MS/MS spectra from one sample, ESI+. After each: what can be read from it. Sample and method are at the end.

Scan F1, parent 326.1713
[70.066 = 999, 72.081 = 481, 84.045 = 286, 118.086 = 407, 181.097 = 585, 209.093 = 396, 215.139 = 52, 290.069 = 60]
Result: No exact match. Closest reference: PyroGlu-Pro-Lys, NCCCCC(NC(=O)C1CCCN1C(=O)C1CCC(=O)N1)C(=O)O ([M+H]+ 355.1976), shifted by -29.0265 (-CH3N). So [M+H]+ of C15H23N3O5. The link is tentative. tR 238 s.
Fragment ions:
  70.066 C4H8N+
  72.081 C4H10N+
  84.045 C4H6NO+
  118.086 C5H12NO2+
  181.097 C9H13N2O2+
  209.093 C10H13N2O3+
  215.139 C10H19N2O3+

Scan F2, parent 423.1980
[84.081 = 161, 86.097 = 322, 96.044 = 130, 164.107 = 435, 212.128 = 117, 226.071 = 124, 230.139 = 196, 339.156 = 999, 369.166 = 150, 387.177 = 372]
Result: Likely formula C17H30N2O10 ([M+H]+, ion C17H31N2O10+). tR 158 s.
Candidates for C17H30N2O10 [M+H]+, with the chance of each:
  0.14 N-Fructosyl isoleucylglutamate, CCC(C)C(NCC1(O)OCC(O)C(O)C1O)C(=O)NC(CCC(=O)O)C(=O)O
  0.10 CC(C)CC(NCC(=O)C(O)C(O)C(O)CO)C(=O)NC(CCC(=O)O)C(=O)O (in silico)
  0.76 other
Fragment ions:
  84.081 C5H10N+
  86.097 C5H12N+
  96.044 C5H6NO+
  164.107 C10H14NO+
  212.128 C11H18NO3+
  226.071 C10H12NO5+
  230.139 C11H20NO4+
  339.156 C16H23N2O6+ (loss of CH8O4)
  369.166 C17H25N2O7+ (loss of 3 H2O)
  387.177 C17H27N2O8+ (loss of 2 H2O)

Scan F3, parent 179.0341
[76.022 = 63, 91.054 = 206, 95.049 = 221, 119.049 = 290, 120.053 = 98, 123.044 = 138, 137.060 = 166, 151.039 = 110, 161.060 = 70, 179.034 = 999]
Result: Composition C9H7O4+; not identified further. tR 286 s.
Fragment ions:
  91.054 C7H7+ (loss of C2O4)
  95.049 C6H7O+ (loss of C3O3)
  123.044 C7H7O2+ (loss of C2O2)
  151.039 C8H7O3+ (loss of CO)
  179.034 precursor

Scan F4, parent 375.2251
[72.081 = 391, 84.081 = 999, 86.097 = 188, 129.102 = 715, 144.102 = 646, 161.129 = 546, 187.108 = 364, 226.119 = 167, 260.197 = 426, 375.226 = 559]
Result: Likely formula C16H30N4O6 ([M+H]+, ion C16H31N4O6+). tR 137 s.
Fragment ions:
  72.081 C4H10N+
  84.081 C5H10N+
  86.097 C5H12N+
  129.102 C6H13N2O+
  144.102 C7H14NO2+
  161.129 C7H17N2O2+
  187.108 C8H15N2O3+
  226.119 C10H16N3O3+
  260.197 C12H26N3O3+
  375.226 precursor

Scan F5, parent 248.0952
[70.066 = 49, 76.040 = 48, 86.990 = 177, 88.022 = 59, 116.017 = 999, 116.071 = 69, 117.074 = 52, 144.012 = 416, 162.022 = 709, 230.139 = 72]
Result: Composition C10H18NO4S+; not identified further. Another ion of the same compound would help confirm this. tR 300 s.
Fragment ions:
  70.066 C4H8N+
  76.040 C2H6NO2+
  86.990 C3H3OS+
  88.022 C3H6NS+
  116.017 C4H6NOS+
  116.071 C5H10NO2+
  117.074 C6H13S+
  144.012 C5H6NO2S+
  162.022 C5H8NO3S+ (loss of C5H10O)

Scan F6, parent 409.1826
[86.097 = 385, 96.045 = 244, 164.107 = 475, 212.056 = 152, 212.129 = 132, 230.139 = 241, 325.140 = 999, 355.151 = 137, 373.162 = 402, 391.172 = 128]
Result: Likely formula C16H28N2O10 ([M+H]+, ion C16H29N2O10+). tR 117 s.
Candidates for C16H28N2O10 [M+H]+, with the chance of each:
  0.24 N-(1-deoxyfructos-1-yl)-isoleucyl-aspartate, CCC(C)C(NCC1(O)OCC(O)C(O)C1O)C(=O)NC(CC(=O)O)C(=O)O
  0.04 CC(C)CC(NCC(=O)C(O)C(O)C(O)CO)C(=O)NC(CC(=O)O)C(=O)O (in silico)
  0.72 other
Fragment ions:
  86.097 C5H12N+
  96.045 C5H6NO+
  164.107 C10H14NO+
  212.056 C9H10NO5+
  212.129 C11H18NO3+
  230.139 C11H20NO4+
  325.140 C15H21N2O6+ (loss of CH8O4)
  355.151 C16H23N2O7+ (loss of 3 H2O)
  373.162 C16H25N2O8+ (loss of 2 H2O)
  391.172 C16H27N2O9+ (loss of H2O)

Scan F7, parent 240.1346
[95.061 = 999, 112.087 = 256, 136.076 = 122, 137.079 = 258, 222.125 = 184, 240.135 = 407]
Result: Likely formula C11H17N3O3 ([M+H]+, ion C11H18N3O3+). tR 121 s.
Fragment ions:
  95.061 C5H7N2+
  112.087 C5H10N3+
  136.076 C8H10NO+
  222.125 C11H16N3O2+ (loss of H2O)
  240.135 precursor

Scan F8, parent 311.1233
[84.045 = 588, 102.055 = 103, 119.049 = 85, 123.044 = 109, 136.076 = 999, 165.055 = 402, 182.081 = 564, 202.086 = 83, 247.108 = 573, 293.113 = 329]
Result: Neutral formula C14H18N2O6 ([M+H]+); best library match alpha-Glutamyl-Tyrosine, SMILES NC(CCC(=O)O)C(=O)NC(Cc1ccc(O)cc1)C(=O)O. tR 199 s.
Fragment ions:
  84.045 C4H6NO+
  102.055 C4H8NO2+ (piece *C(N)CCC(=O)O)
  136.076 C8H10NO+ tyrosine immonium
  165.055 C9H9O3+ (piece *C(Cc1ccc(O)cc1)C(=O)O)
  182.081 C9H12NO3+ (piece *NC(Cc1ccc(O)cc1)C(=O)O)
  202.086 C12H12NO2+
  247.108 C13H15N2O3+ (loss of CH2O2 + H2O)
  293.113 C14H17N2O5+ (loss of H2O)

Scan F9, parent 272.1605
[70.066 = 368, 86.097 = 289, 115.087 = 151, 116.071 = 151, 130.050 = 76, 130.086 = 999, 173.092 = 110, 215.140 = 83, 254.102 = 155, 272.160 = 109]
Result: Likely formula C12H21N3O4 ([M+H]+, ion C12H22N3O4+). tR 238 s.
Fragment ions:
  70.066 C4H8N+
  86.097 C5H12N+
  115.087 C5H11N2O+
  116.071 C5H10NO2+
  130.050 C5H8NO3+
  130.086 C6H12NO2+
  173.092 C7H13N2O3+ (loss of C5H9NO)
  215.140 C10H19N2O3+ (loss of C2H3NO)
  272.160 precursor

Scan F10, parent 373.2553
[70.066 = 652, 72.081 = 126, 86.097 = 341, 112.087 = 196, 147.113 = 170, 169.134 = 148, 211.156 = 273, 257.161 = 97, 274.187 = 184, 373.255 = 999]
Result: Likely formula C16H32N6O4 ([M+H]+, ion C16H33N6O4+). tR 147 s.
Candidates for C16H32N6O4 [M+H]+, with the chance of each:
  0.41 Arg-Val-Val, CC(C)C(NC(=O)C(NC(=O)C(N)CCCN=C(N)N)C(C)C)C(=O)O
  0.59 other
Fragment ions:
  70.066 C4H8N+
  72.081 C4H10N+
  86.097 C5H12N+
  112.087 C5H10N3+
  147.113 C6H15N2O2+
  169.134 C9H17N2O+
  211.156 C10H19N4O+
  257.161 C11H21N4O3+
  274.187 C11H24N5O3+ (loss of C5H9NO)
  373.255 precursor

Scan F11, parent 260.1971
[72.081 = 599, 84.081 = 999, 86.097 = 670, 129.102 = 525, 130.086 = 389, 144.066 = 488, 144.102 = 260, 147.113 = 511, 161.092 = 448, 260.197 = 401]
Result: [M+H]+ of C12H25N3O3. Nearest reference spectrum Lysyl-Isoleucine, C(CCN)CC(N)C(=O)NC(C(=O)O)C(C)CC; the fit is partial, so an isomer is as likely. Alternative with the same formula: isoleucyl-lysine (CCC(C)C(N)C(=O)NC(CCCCN)C(=O)O). tR 145 s.
Fragment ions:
  72.081 C4H10N+
  84.081 C5H10N+
  86.097 C5H12N+
  129.102 C6H13N2O+
  130.086 C6H12NO2+
  144.102 C7H14NO2+
  147.113 C6H15N2O2+
  260.197 precursor

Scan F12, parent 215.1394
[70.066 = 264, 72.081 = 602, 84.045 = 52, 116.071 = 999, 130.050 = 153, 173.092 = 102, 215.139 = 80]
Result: Likely formula C10H18N2O3 ([M+H]+, ion C10H19N2O3+). tR 183 s.
Fragment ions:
  70.066 C4H8N+
  72.081 C4H10N+
  84.045 C4H6NO+
  116.071 C5H10NO2+ (loss of C5H9NO)
  130.050 C5H8NO3+ (loss of C5H11N)
  173.092 C7H13N2O3+ (loss of C3H6)
  215.139 precursor

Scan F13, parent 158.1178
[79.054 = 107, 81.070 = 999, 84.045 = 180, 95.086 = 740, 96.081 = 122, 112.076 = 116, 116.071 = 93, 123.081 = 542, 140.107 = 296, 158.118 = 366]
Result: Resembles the [M+H]+ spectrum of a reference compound (NCC1(CC(=O)O)CC2CCCC21, m/z 184.1332); the precursor differs by -C2H2. Ion C8H16NO2+, neutral C8H15NO2. The link is tentative. tR 217 s.
Fragment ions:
  79.054 C6H7+ (loss of C2H9NO2)
  81.070 C6H9+ (loss of C2H7NO2)
  95.086 C7H11+ (loss of CH5NO2)
  96.081 C6H10N+ (loss of C2H6O2)
  123.081 C8H11O+ (loss of H2O + NH3)
  140.107 C8H14NO+ (loss of H2O)
  158.118 precursor

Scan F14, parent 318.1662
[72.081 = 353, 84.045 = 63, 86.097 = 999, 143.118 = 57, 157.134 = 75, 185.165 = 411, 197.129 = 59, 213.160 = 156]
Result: Likely formula C13H23N3O6 ([M+H]+, ion C13H24N3O6+). tR 199 s.
Fragment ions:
  72.081 C4H10N+
  84.045 C4H6NO+
  86.097 C5H12N+
  143.118 C7H15N2O+
  157.134 C8H17N2O+
  185.165 C10H21N2O+
  197.129 C10H17N2O2+
  213.160 C11H21N2O2+

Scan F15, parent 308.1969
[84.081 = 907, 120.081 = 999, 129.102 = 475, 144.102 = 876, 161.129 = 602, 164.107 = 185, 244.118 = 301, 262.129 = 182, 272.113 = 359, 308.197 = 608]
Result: Likely formula C16H25N3O3 ([M+H]+, ion C16H26N3O3+). tR 323 s.
Candidates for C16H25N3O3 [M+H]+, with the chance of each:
  0.16 COC(=O)C(CCCCN)NC(=O)C(N)Cc1ccccc1 (in silico)
  0.84 other
Fragment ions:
  84.081 C5H10N+
  120.081 C8H10N+
  129.102 C6H13N2O+
  144.102 C7H14NO2+
  161.129 C7H17N2O2+
  164.107 C10H14NO+
  308.197 precursor

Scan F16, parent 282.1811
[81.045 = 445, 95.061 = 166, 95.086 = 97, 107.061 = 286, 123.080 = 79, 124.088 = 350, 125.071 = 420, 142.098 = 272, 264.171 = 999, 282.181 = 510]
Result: Likely formula C14H23N3O3 ([M+H]+, ion C14H24N3O3+). tR 308 s.
Fragment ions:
  81.045 C4H5N2+
  95.061 C5H7N2+
  95.086 C7H11+
  107.061 C6H7N2+
  123.080 C8H11O+
  124.088 C6H10N3+
  125.071 C6H9N2O+
  142.098 C6H12N3O+
  264.171 C14H22N3O2+ (loss of H2O)
  282.181 precursor

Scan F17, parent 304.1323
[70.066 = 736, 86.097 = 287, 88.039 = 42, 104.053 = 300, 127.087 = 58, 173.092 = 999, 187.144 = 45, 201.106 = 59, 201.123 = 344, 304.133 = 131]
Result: Likely formula C12H21N3O4S ([M+H]+, ion C12H22N3O4S+). tR 235 s.
Fragment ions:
  70.066 C4H8N+
  86.097 C5H12N+
  88.039 C3H6NO2+
  104.053 C4H10NS+
  127.087 C6H11N2O+
  173.092 C7H13N2O3+
  187.144 C9H19N2O2+
  201.106 C9H17N2OS+
  201.123 C9H17N2O3+
  304.133 precursor

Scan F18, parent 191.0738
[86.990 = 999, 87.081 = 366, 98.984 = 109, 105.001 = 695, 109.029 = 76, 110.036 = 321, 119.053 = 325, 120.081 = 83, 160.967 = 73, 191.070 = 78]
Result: Composition C8H15O3S+; not identified further. Another ion of the same compound would help confirm this. tR 232 s.
Fragment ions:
  86.990 C3H3OS+
  87.081 C5H11O+
  105.001 C3H5O2S+ (loss of C5H10O)
  109.029 C6H5O2+ (loss of C2H10OS)
  110.036 C6H6O2+•
  119.053 C5H11OS+ (loss of C3H4O2)

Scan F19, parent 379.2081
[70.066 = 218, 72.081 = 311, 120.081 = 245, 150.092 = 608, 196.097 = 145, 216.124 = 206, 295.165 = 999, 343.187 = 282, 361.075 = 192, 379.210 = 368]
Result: Likely formula C16H30N2O8 ([M+H]+, ion C16H31N2O8+). tR 166 s.
Candidates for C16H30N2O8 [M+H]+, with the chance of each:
  0.12 CC(C)C(NC(=O)C(NCC(=O)C(O)C(O)C(O)CO)C(C)C)C(=O)O (in silico)
  0.04 CC(C)C(NC(=O)C(NCC1(O)OC(CO)C(O)C1O)C(C)C)C(=O)O (in silico)
  0.84 other
Fragment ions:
  70.066 C4H8N+
  72.081 C4H10N+
  120.081 C8H10N+
  150.092 C9H12NO+
  196.097 C10H14NO3+
  216.124 C10H18NO4+
  295.165 C15H23N2O4+ (loss of CH8O4)
  343.187 C16H27N2O6+ (loss of 2 H2O)
  379.210 precursor

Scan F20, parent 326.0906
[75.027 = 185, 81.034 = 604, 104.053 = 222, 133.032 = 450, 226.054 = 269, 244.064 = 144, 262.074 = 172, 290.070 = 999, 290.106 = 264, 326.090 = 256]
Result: Likely formula C11H19NO8S ([M+H]+, ion C11H20NO8S+). Class: Carboxylic acids and derivatives. tR 182 s.
Candidates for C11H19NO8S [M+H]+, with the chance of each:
  0.17 CSCCC(NC(=O)C1OC(O)C(O)C(O)C1O)C(=O)O (in silico)
  0.83 other
Fragment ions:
  75.027 C3H7S+
  81.034 C5H5O+
  104.053 C4H10NS+
  133.032 C5H9O2S+
  226.054 C10H12NO3S+
  244.064 C10H14NO4S+ (loss of CH6O4)
  262.074 C10H16NO5S+ (loss of CH2O2 + H2O)
  290.070 C11H16NO6S+ (loss of 2 H2O)
  326.090 precursor

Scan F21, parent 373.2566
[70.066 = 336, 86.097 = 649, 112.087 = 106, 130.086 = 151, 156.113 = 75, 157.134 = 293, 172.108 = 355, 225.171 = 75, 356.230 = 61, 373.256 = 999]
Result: Best ion formula, uncertain: C16H33N6O4+. tR 299 s.
Fragment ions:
  70.066 C4H8N+
  86.097 C5H12N+
  112.087 C5H10N3+
  130.086 C6H12NO2+
  156.113 C7H14N3O+
  157.134 C8H17N2O+
  172.108 C7H14N3O2+
  225.171 C11H21N4O+
  356.230 C16H30N5O4+ (loss of NH3)
  373.256 precursor

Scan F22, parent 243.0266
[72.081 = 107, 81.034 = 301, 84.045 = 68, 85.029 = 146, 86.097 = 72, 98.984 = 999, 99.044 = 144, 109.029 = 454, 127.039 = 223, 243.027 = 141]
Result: Composition C6H12O8P+; not identified further. tR 164 s.
Candidates, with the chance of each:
  0.30 Glucose 6-phosphate, O=P(O)(O)OCC1OC(O)C(O)C(O)C1O as [M+H-H2O]+
  0.05 Inositol cyclic phosphate, O=P1(O)OC2C(O)C(O)C(O)C(O)C2O1 as [M+H]+
  0.65 other
Fragment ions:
  81.034 C5H5O+
  85.029 C4H5O2+
  98.984 H4O4P+
  99.044 C5H7O2+
  109.029 C6H5O2+
  127.039 C6H7O3+
  243.027 precursor

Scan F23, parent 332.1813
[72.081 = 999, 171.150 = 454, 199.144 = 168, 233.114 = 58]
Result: Likely formula C14H25N3O6 ([M+H]+, ion C14H26N3O6+). Class: Polypeptides. tR 137 s.
Candidates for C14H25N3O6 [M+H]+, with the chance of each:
  0.48 Val-Val-Asp, CC(C)C(N)C(=O)NC(C(=O)NC(CC(=O)O)C(=O)O)C(C)C
  0.52 other
Fragment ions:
  72.081 C4H10N+
  171.150 C9H19N2O+
  199.144 C10H19N2O2+
  233.114 C9H17N2O5+ (loss of C5H9NO)

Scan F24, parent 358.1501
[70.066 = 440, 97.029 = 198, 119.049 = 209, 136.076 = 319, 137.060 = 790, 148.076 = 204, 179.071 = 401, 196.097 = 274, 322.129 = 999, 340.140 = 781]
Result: Composition C16H24NO8+; not identified further. Class: Carboxylic acids and derivatives. tR 279 s.
Fragment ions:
  70.066 C4H8N+
  97.029 C5H5O2+
  119.049 C8H7O+
  136.076 C8H10NO+
  137.060 C8H9O2+
  148.076 C9H10NO+
  179.071 C10H11O3+
  196.097 C10H14NO3+
  322.129 C16H20NO6+ (loss of 2 H2O)
  340.140 C16H22NO7+ (loss of H2O)

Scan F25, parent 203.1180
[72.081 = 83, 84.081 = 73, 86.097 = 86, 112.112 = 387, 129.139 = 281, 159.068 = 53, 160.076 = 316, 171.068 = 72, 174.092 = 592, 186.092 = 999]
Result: Likely formula C12H14N2O ([M+H]+, ion C12H15N2O+). tR 218 s.
Candidates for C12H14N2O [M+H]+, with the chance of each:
  0.35 Tetrahydroharmol, CC1NCCc2c1[nH]c1cc(O)ccc21
  0.09 1-methyl-2,3,4,9-tetrahydro-1H-pyrido[3,4-b]indol-6-ol, CC1NCCc2c1[nH]c1ccc(O)cc21
  0.08 1,2,3,4,5,6-hexahydroazepino[4,5-b]indol-8-ol, Oc1ccc2c3c([nH]c2c1)CCNCC3
  0.05 1-methyl-2,3,4,9-tetrahydro-1H-pyrido[3,4-b]indol-5-ol, CC1NCCc2c1[nH]c1cccc(O)c21
  0.43 other
Fragment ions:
  72.081 C4H10N+
  84.081 C5H10N+
  160.076 C10H10NO+ (loss of C2H5N)
  174.092 C11H12NO+ (loss of CH3N)
  186.092 C12H12NO+ (loss of NH3)

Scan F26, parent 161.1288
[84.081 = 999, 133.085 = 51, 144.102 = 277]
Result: Composition C7H17N2O2+; not identified further. tR 138 s.
Fragment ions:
  84.081 C5H10N+ (loss of C2H7NO2)
  144.102 C7H14NO2+ (loss of NH3)

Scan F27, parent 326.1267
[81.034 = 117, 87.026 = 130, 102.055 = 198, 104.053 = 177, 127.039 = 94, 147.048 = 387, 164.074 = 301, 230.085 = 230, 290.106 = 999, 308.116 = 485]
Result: Likely formula C12H23NO7S ([M+H]+, ion C12H24NO7S+). tR 171 s.
Candidates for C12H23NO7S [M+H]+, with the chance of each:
  0.16 COC(=O)C(CCSC)NCC(=O)C(O)C(O)C(O)CO (in silico)
  0.84 other
Fragment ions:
  81.034 C5H5O+
  87.026 C4H7S+
  102.055 C4H8NO2+
  104.053 C4H10NS+
  127.039 C6H7O3+
  147.048 C6H11O2S+
  164.074 C6H14NO2S+
  230.085 C10H16NO3S+ (loss of C2H8O4)
  290.106 C12H20NO5S+ (loss of 2 H2O)
  308.116 C12H22NO6S+ (loss of H2O)

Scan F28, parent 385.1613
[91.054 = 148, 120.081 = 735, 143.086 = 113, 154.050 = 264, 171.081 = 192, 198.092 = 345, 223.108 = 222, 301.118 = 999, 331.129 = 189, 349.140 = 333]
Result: Likely formula C17H24N2O8 ([M+H]+, ion C17H25N2O8+). tR 304 s.
Candidates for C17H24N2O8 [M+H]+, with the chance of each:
  0.09 O=C(O)CNC(=O)C(Cc1ccccc1)NCC(=O)C(O)C(O)C(O)CO (in silico)
  0.06 O=C(O)CNC(=O)C(Cc1ccccc1)NCC1(O)OC(CO)C(O)C1O (in silico)
  0.85 other
Fragment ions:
  91.054 C7H7+
  120.081 C8H10N+
  143.086 C11H11+
  154.050 C7H8NO3+
  171.081 C12H11O+
  198.092 C13H12NO+
  223.108 C11H15N2O3+
  301.118 C16H17N2O4+ (loss of CH8O4)
  331.129 C17H19N2O5+ (loss of 3 H2O)
  349.140 C17H21N2O6+ (loss of 2 H2O)

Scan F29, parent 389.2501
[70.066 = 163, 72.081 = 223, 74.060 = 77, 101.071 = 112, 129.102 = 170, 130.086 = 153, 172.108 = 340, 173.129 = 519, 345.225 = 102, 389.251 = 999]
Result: Likely formula C16H32N6O5 ([M+H]+, ion C16H33N6O5+). tR 144 s.
Candidates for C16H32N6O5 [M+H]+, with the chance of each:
  0.14 COC(=O)C(CCCN=C(N)N)NC(=O)C(NC(=O)C(N)C(C)O)C(C)C (in silico)
  0.86 other
Fragment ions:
  70.066 C4H8N+
  72.081 C4H10N+
  74.060 C3H8NO+
  101.071 C4H9N2O+
  129.102 C6H13N2O+
  130.086 C6H12NO2+
  172.108 C7H14N3O2+
  173.129 C8H17N2O2+
  345.225 C14H29N6O4+ (loss of C2H4O)
  389.251 precursor

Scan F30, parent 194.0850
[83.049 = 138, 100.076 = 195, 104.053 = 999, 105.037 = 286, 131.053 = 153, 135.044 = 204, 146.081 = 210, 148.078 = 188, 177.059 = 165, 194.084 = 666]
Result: Best ion formula, uncertain: C7H16NO3S+. tR 120 s.
Fragment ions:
  83.049 C5H7O+
  100.076 C5H10NO+ (loss of C2H6O2S)
  104.053 C4H10NS+ (loss of C3H6O3)
  105.037 C4H9OS+ (loss of C3H7NO2)
  131.053 C6H11OS+ (loss of CH5NO2)
  146.081 C6H12NO3+ (loss of CH4S)
  177.059 C7H13O3S+ (loss of NH3)
  194.084 precursor

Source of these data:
Organism: Solanum lycopersicum
MS platform: Q Exactive
Method: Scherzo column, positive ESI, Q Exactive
Extract: methanol-water (1:1)
Material: Endocarp
Study: Tomato Endophyte Positive Mode
Tags: Tomato, Endophyte
